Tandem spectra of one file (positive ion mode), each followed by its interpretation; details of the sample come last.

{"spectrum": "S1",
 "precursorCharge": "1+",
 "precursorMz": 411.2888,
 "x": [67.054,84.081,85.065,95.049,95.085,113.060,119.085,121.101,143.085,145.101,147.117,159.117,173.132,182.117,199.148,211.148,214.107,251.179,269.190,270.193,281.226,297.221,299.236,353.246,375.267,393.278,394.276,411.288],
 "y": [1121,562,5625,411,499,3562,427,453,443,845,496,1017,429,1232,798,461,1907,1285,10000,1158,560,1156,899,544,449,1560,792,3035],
 "assignment": ["C5H7+","","C5H9O+","C6H7O+","C7H11+","C6H9O2+","C9H11+","C9H13+","C11H11+","C11H13+","C11H15+","C12H15+","C13H17+","","C15H19+","C16H19+","","C19H23+ (C8H16O3 lost)","C19H25O+ (C8H14O2 lost)","","C21H29+ (C6H10O3 lost)","C21H29O+ (C6H10O2 lost)","C21H31O+ (C6H8O2 lost)","C24H33O2+ (C3H6O lost)","C27H35O+ (2 H2O lost)","C27H37O2+ (H2O lost)","","C27H39O3+ precursor"]}
Call: The ion is C27H39O3+. Likely class: Steroids and steroid derivatives. tR 6.2 min.

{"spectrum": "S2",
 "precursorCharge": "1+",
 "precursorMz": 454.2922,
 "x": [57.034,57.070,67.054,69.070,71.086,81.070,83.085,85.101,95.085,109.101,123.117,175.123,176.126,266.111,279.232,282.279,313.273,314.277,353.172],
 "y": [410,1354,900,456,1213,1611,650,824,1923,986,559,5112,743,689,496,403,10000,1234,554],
 "assignment": ["C3H5O+","C4H9+","C5H7+","C5H9+","C5H11+","C6H9+","C6H11+","C6H13+","C7H11+","C8H13+","C9H15+","","","","C18H31O2+ (C3H14NO5P lost)","C18H36NO+ (C3H9O6P lost)","C19H37O3+ (C2H8NO4P lost)","","C15H30O7P+ (C6H15N lost)"]}
Call: [M+H]+ of LPE 16:0, C21H44NO7P (rule-based lipid annotation). Branching and the place of the chain on the backbone are not determined. tR 6.3 min.

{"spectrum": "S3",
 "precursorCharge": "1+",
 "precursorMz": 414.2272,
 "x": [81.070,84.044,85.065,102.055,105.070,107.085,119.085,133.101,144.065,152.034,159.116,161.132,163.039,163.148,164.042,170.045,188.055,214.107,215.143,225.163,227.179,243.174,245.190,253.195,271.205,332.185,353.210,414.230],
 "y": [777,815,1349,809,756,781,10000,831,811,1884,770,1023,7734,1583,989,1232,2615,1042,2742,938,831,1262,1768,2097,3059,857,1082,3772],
 "assignment": ["C6H9+","C4H6NO+","C5H9O+","C4H8NO2+","C8H9+","C8H11+","C9H11+","C10H13+","C6H10NO3+","C7H6NO3+","C12H15+","C12H17+","C9H7O3+","C12H19+","","C7H8NO4+","C7H10NO5+","C10H16NO4+","C15H19O+ (C9H13NO4 lost)","C17H21+ (C7H11NO5 lost)","C17H23+ (C7H9NO5 lost)","C17H23O+ (C7H9NO4 lost)","C17H25O+ (C7H7NO4 lost)","C19H25+ (C5H7NO5 lost)","C19H27O+ (C5H5NO4 lost)","C19H26NO4+ (C5H6O lost)","C23H29O3+ (CH3NO2 lost)","C24H32NO5+ precursor"]}
Call: Tentative composition C24H32NO5+. tR 6.2 min.

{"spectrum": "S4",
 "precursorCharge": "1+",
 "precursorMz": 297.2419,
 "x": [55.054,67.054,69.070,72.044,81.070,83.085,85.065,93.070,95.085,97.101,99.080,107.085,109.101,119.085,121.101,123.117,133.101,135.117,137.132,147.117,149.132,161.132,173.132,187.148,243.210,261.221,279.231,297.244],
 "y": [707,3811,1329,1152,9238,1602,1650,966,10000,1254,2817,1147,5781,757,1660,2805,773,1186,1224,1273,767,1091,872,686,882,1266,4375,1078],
 "assignment": ["C4H7+","C5H7+","C5H9+","","C6H9+","C6H11+","C5H9O+","C7H9+","C7H11+","C7H13+","C6H11O+ (C12H22O2 lost)","C8H11+ (C10H22O3 lost)","C8H13+ (C10H20O3 lost)","C9H11+ (C9H22O3 lost)","C9H13+ (C9H20O3 lost)","C9H15+ (C9H18O3 lost)","C10H13+ (C8H20O3 lost)","C10H15+ (C8H18O3 lost)","C10H17+ (C8H16O3 lost)","C11H15+ (C7H18O3 lost)","C11H17+ (C7H16O3 lost)","C12H17+ (C6H16O3 lost)","","","C18H27+ (3 H2O lost)","C18H29O+ (2 H2O lost)","C18H31O2+ (H2O lost)","C18H33O3+ precursor"]}
Call: The ion is C18H33O3+. tR 6.2 min.

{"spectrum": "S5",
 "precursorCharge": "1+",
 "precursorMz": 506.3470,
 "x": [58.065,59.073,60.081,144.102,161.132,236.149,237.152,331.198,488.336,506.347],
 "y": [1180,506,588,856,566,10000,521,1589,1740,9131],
 "assignment": ["C3H8N+","","","C7H14NO2+","C12H17+","C10H22NO5+","","","C29H46NO5+ (H2O lost)","C29H48NO6+ precursor"]}
Call: Lipid: LDGTS 19:5 (C29H47NO6, [M+H]+). tR 6.4 min.

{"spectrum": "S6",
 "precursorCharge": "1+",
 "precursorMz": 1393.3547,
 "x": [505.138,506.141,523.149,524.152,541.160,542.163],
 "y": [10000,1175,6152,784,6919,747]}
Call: Not annotated. tR 6.1 min.

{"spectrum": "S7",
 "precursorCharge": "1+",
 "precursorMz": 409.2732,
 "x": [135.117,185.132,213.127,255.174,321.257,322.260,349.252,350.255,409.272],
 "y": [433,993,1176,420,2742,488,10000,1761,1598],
 "assignment": ["C10H15+","C14H17+","C15H17O+ (C12H20O2 lost)","C18H23O+ (C9H14O2 lost)","C24H33+ (C3H4O3 lost)","","C25H33O+ (C2H4O2 lost)","","C27H37O3+ precursor"]}
Call: The ion is C27H37O3+. tR 6.2 min.

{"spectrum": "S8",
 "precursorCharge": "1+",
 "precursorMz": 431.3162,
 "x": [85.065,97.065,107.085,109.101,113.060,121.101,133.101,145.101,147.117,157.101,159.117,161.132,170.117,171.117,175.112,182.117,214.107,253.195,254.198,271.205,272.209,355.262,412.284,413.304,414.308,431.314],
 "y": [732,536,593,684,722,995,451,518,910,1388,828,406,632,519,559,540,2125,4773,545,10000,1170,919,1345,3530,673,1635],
 "assignment": ["","C6H9O+","C8H11+","C8H13+","","C9H13+","C10H13+","C11H13+","C11H15+","C12H13+","C12H15+","C12H17+","","C13H15+","C12H15O+","","","C19H25+ (C8H18O4 lost)","","C19H27O+ (C8H16O3 lost)","","","","","","C27H43O4+ precursor"]}
Call: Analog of diosgenin (CC1CCC2(OC1)OC1CC3C4CC=C5CC(O)CCC5(C)C4CCC3(C)C1C2C); mass difference +15.9949, +O. Formula C27H42O4, [M+H]+. The link is tentative. tR 6.3 min.

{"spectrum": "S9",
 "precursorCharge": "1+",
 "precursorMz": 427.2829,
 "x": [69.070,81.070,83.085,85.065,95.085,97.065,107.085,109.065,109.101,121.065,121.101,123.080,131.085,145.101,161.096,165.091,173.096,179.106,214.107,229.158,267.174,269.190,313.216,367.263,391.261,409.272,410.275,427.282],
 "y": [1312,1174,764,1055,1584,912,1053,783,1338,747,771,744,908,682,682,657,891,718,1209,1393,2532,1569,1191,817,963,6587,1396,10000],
 "assignment": ["C5H9+","C6H9+","C6H11+","C5H9O+","C7H11+","C6H9O+","C8H11+","C7H9O+","C8H13+","C8H9O+","C9H13+","C8H11O+","C10H11+","C11H13+","C11H13O+","C10H13O2+","C12H13O+","C11H15O2+","","C16H21O+ (C11H18O3 lost)","C19H23O+ (C8H16O3 lost)","C19H25O+ (C8H14O3 lost)","C21H29O2+ (C6H10O2 lost)","C25H35O2+ (C2H4O2 lost)","","C27H37O3+ (H2O lost)","","C27H39O4+ precursor"]}
Call: Tentative composition C27H39O4+. tR 6.2 min.

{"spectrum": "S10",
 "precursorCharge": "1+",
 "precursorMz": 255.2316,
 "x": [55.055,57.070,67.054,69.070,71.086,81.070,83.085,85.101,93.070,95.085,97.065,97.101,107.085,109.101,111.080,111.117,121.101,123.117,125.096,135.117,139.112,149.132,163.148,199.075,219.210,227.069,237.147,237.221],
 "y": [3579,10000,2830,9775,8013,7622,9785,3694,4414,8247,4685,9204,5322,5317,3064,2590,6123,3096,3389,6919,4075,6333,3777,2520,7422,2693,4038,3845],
 "assignment": ["C4H7+","C4H9+ (C12H22O2 lost)","C5H7+ (C11H24O2 lost)","C5H9+ (C11H22O2 lost)","C5H11+ (C11H20O2 lost)","C6H9+ (C10H22O2 lost)","C6H11+ (C10H20O2 lost)","C6H13+ (C10H18O2 lost)","C7H9+ (C9H22O2 lost)","C7H11+ (C9H20O2 lost)","C6H9O+ (C10H22O lost)","C7H13+ (C9H18O2 lost)","C8H11+ (C8H20O2 lost)","C8H13+ (C8H18O2 lost)","C7H11O+ (C9H20O lost)","C8H15+ (C8H16O2 lost)","C9H13+ (C7H18O2 lost)","C9H15+ (C7H16O2 lost)","C8H13O+ (C8H18O lost)","C10H15+ (C6H16O2 lost)","C9H15O+ (C7H16O lost)","","","","C16H27+ (2 H2O lost)","","","C16H29O+ (H2O lost)"]}
Call: The ion is C16H31O2+. Likely class: Fatty Acyls. tR 6.3 min.

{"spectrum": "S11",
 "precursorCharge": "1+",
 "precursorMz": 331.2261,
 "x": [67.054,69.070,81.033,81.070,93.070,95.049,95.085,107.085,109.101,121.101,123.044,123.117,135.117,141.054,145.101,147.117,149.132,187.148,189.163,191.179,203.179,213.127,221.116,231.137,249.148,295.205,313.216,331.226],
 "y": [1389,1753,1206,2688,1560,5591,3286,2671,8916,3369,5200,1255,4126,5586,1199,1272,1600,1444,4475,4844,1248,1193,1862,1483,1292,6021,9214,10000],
 "assignment": ["C5H7+","C5H9+","C5H5O+","C6H9+","C7H9+","C6H7O+","C7H11+","C8H11+","C8H13+","C9H13+","C7H7O2+","C9H15+","C10H15+ (C11H16O3 lost)","C7H9O3+ (C14H22 lost)","C11H13+ (C10H18O3 lost)","C11H15+ (C10H16O3 lost)","C11H17+ (C10H14O3 lost)","C14H19+ (C7H12O3 lost)","C14H21+ (C7H10O3 lost)","C14H23+ (C7H8O3 lost)","C15H23+ (C6H8O3 lost)","C15H17O+ (C6H14O2 lost)","C13H17O3+ (C8H14 lost)","C15H19O2+ (C6H12O lost)","C15H21O3+ (C6H10 lost)","C21H27O+ (2 H2O lost)","C21H29O2+ (H2O lost)","C21H31O3+ precursor"]}
Call: The ion is C21H31O3+. Likely class: Prenol lipids. tR 6.2 min.

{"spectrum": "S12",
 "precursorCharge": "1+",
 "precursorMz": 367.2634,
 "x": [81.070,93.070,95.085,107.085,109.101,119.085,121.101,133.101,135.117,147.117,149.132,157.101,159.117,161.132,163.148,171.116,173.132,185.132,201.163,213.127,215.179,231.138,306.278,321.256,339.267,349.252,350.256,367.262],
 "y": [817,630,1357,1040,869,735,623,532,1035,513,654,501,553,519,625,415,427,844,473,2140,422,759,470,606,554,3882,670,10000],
 "assignment": ["C6H9+","C7H9+","C7H11+","C8H11+","C8H13+","C9H11+","C9H13+","C10H13+","C10H15+","C11H15+","C11H17+","C12H13+","C12H15+","C12H17+","C12H19+","C13H15+ (C12H20O2 lost)","C13H17+ (C12H18O2 lost)","C14H17+ (C11H18O2 lost)","C15H21+ (C10H14O2 lost)","C15H17O+ (C10H18O lost)","C16H23+ (C9H12O2 lost)","C15H19O2+ (C10H16 lost)","","","C24H35O+ (CO lost)","C25H33O+ (H2O lost)","","C25H35O2+ precursor"]}
Call: The ion is C25H35O2+. Likely class: Prenol lipids. tR 6.2 min.

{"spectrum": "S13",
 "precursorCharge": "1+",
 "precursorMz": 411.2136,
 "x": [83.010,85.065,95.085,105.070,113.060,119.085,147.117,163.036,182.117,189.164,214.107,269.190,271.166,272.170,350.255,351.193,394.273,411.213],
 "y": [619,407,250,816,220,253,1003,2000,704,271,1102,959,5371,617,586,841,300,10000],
 "assignment": ["C2H4NaO2+","C5H9O+","C7H11+","C8H9+","C6H9O2+","C9H11+","C11H15+","C7H8NaO3+","","C14H21+","","C19H25O+ (C4H7NaO4 lost)","C16H24NaO2+ (C7H8O3 lost)","","","C21H28NaO3+ (C2H4O2 lost)","","C23H32NaO5+ precursor"]}
Call: C23H32NaO5+; most likely C23H32O5 as [M+Na]+. No structure assigned. tR 6.3 min.
Ranked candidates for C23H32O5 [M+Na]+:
Tricycloalternarene b, CC(=O)OCC(C)=CCCC(C)C1=CCC2(C)OC3=C(CC12)C(=O)C(O)CC3, p=11%
something else, p=89%

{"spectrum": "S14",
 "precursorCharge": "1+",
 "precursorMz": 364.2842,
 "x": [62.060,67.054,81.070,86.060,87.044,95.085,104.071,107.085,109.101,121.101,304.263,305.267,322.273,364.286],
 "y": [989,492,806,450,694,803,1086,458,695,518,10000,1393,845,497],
 "assignment": ["C2H8NO+","C5H7+","C6H9+","C4H8NO+","C4H7O2+","C7H11+","C4H10NO2+","C8H11+","C8H13+","C9H13+","C20H34NO+ (C2H4O2 lost)","","C20H36NO2+ (C2H2O lost)","C22H38NO3+ precursor"]}
Call: The ion is C22H38NO3+. tR 6.3 min.
Ranked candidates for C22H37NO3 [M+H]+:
CCC=CCC=CCC=CCCCCCCCC(=O)NCCOC(C)=O (in silico), p=10%
something else, p=90%

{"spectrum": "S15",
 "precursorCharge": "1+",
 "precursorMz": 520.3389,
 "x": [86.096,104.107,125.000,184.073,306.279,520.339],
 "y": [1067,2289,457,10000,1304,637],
 "assignment": ["C5H12N+","C5H14NO+","C2H6O4P+","C5H15NO4P+","C20H36NO+","C26H51NO7P+ precursor"]}
Call: Lipid: LPC 18:2 (C26H50NO7P, [M+H]+). The chain is known only by its carbons and double bonds. tR 6.3 min.

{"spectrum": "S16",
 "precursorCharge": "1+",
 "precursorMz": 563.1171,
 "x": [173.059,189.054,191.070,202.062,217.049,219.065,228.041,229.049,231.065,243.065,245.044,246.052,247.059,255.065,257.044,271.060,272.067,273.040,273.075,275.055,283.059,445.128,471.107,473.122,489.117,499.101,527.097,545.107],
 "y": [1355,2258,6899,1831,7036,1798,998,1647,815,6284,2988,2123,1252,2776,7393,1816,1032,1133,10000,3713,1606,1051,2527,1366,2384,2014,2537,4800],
 "assignment": ["C11H9O2+","C11H9O3+","C11H11O3+","C12H10O3+•","C12H9O4+","C12H11O4+","","C13H9O4+","C13H11O4+","C14H11O4+","C13H9O5+","C13H10O5+•","C13H11O5+","C15H11O4+","C14H9O5+","C15H11O5+","C15H12O5+•","","C15H13O5+","C14H11O6+","C16H11O5+","C26H21O7+ (C3H2O5 lost)","C27H19O8+ (C2H4O4 lost)","C27H21O8+ (C2H2O4 lost)","C27H21O9+ (C2H2O3 lost)","C28H19O9+ (CH2O2 + H2O lost)","C29H19O10+ (2 H2O lost)","C29H21O11+ (H2O lost)"]}
Call: C29H23O12+; most likely C29H22O12 as [M+H]+. No structure assigned. tR 6.1 min.

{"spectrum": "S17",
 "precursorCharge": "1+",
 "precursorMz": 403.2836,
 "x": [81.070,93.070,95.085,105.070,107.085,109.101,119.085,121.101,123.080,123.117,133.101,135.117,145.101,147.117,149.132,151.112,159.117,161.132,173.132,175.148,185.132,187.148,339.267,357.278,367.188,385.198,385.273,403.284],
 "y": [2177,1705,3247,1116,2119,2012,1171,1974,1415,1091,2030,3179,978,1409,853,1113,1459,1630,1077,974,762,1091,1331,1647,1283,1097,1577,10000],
 "assignment": ["C6H9+","C7H9+","C7H11+","C8H9+","C8H11+","C8H13+","C9H11+","C9H13+","C8H11O+","C9H15+","C10H13+","C10H15+","C11H13+","C11H15+","C11H17+","C10H15O+","C12H15+","C12H17+","C13H17+","C13H19+","","C14H19+","C24H35O+ (CH2O2 + H2O lost)","C24H37O2+ (CH2O2 lost)","","","C25H37O3+ (H2O lost)","C25H39O4+ precursor"]}
Call: Level 3: related to the [M+H-H2O]+ ion of Asiatic Acid, CC1CCC2(C(=O)O)CCC3(C)C(=CCC4C5(C)CC(O)C(O)C(C)(CO)C5CCC43C)C2C1C, with -C5H8 (-68.0626 Da). Ion formula C25H39O4+. Treat the relationship as a lead only. tR 6.2 min.

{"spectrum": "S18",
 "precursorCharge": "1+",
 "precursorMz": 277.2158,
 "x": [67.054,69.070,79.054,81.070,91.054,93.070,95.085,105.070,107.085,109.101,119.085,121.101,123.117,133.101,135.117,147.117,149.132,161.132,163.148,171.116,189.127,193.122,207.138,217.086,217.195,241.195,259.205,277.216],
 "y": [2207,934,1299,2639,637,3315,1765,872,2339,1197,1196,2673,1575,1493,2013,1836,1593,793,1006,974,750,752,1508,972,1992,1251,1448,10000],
 "assignment": ["C5H7+","C5H9+","C6H7+ (C12H22O2 lost)","C6H9+ (C12H20O2 lost)","C7H7+ (C11H22O2 lost)","C7H9+ (C11H20O2 lost)","C7H11+ (C11H18O2 lost)","C8H9+ (C10H20O2 lost)","C8H11+ (C10H18O2 lost)","C8H13+ (C10H16O2 lost)","C9H11+ (C9H18O2 lost)","C9H13+ (C9H16O2 lost)","C9H15+ (C9H14O2 lost)","C10H13+ (C8H16O2 lost)","C10H15+ (C8H14O2 lost)","C11H15+ (C7H14O2 lost)","C11H17+ (C7H12O2 lost)","C12H17+ (C6H12O2 lost)","C12H19+ (C6H10O2 lost)","","C13H17O+ (C5H12O lost)","C12H17O2+ (C6H12 lost)","C13H19O2+ (C5H10 lost)","","C16H25+ (C2H4O2 lost)","C18H25+ (2 H2O lost)","C18H27O+ (H2O lost)","C18H29O2+ precursor"]}
Call: The ion is C18H29O2+. tR 6.2 min.

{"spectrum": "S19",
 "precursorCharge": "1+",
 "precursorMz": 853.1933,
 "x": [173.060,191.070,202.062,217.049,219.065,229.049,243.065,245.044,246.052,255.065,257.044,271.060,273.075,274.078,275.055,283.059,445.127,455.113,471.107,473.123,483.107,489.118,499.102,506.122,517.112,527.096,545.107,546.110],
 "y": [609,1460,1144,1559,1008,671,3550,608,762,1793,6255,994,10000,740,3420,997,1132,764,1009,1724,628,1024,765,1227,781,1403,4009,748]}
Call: No annotation. tR 6.4 min.

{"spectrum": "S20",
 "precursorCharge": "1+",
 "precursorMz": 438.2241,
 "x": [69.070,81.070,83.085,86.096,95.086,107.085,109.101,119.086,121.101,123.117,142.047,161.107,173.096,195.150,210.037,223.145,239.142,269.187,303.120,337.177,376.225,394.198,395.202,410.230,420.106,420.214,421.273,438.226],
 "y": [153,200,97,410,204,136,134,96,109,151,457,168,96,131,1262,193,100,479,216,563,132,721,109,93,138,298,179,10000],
 "assignment": ["C5H9+","C6H9+","C6H11+","C5H12N+","C7H11+","C8H11+","C8H13+","C9H11+","C9H13+","C9H15+","C4H9NNaO3+","","C12H13O+","","C7H9NNaO5+","","C17H19O+ (C7H14NNaO4 lost)","C17H26NaO+ (C7H7NO4 lost)","C15H20NaO5+ (C9H13N lost)","C20H26NaO3+ (C4H7NO2 lost)","","C22H29NNaO4+ (C2H4O lost)","","C23H33NNaO4+ (CO lost)","","C24H31NNaO4+ (H2O lost)","","C24H33NNaO5+ precursor"]}
Call: C24H33NNaO5+; most likely C24H33NO5 as [M+Na]+. No structure assigned. tR 6.3 min.

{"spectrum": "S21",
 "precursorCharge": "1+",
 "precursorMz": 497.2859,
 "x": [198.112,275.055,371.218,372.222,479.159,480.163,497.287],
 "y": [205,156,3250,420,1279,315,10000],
 "assignment": ["","","C21H32NaO4+ (C7H10O2 lost)","","","","C28H42NaO6+ precursor"]}
Call: C28H42NaO6+; most likely C28H42O6 as [M+Na]+. No structure assigned. tR 6.1 min.

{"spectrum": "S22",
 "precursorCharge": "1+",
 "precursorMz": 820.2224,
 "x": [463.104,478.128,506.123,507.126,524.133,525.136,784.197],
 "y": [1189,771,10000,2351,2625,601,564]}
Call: No annotation. tR 6.2 min.

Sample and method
Species: Alternaria
Instrument: Q Exactive
Method: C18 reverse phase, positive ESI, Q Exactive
Extract: ethyl acetate
Material: fungal culture extract
Time: 3 weeks
Project: Chemical and Genetic Fungal Diversity
Keywords: LCMS, ALTERNARIA
